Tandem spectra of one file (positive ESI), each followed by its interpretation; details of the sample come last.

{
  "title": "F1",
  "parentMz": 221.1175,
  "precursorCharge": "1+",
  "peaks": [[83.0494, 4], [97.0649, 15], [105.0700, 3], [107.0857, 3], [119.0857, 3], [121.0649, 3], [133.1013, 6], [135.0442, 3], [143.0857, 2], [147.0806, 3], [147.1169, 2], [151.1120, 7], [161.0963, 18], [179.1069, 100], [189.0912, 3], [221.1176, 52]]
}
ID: Assigned ions: 179.1069 C11H15O2+, 161.0963 C11H13O+, 151.1120 C10H15O+, 133.1013 C10H13+, 97.0649 C6H9O+. The ion is C13H17O3+. Estimated probability 1.00. RT 8.1 min.

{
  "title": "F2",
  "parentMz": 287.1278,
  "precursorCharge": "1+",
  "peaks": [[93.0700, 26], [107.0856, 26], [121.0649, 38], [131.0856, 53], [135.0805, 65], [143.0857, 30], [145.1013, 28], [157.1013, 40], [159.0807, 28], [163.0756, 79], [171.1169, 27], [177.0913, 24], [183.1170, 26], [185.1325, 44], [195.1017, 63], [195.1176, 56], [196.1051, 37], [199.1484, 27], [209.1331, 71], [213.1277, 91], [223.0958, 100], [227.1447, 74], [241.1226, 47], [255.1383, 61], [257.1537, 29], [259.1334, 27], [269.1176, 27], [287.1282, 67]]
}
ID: Fragment formulas: 223.0958 C12H15O4+, 213.1277 C15H17O+, 163.0756 C10H11O2+. The ion is C17H19O4+. Estimated probability 0.91. RT 8.2 min.

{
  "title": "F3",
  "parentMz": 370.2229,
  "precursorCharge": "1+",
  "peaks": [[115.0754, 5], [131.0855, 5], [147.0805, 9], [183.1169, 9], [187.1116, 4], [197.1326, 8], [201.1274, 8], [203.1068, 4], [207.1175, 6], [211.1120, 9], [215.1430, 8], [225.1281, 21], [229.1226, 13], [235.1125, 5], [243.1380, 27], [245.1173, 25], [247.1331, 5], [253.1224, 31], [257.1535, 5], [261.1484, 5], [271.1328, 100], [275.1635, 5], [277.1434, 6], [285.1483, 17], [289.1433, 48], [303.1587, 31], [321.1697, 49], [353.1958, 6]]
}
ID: C19H32NO6+; most likely C19H28O6 as [M+NH4]+. No structure assigned. Estimated probability 0.98. RT 8.2 min.

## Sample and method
Source given for the study: environmental samples
Acquired on: Q Exactive
Preparation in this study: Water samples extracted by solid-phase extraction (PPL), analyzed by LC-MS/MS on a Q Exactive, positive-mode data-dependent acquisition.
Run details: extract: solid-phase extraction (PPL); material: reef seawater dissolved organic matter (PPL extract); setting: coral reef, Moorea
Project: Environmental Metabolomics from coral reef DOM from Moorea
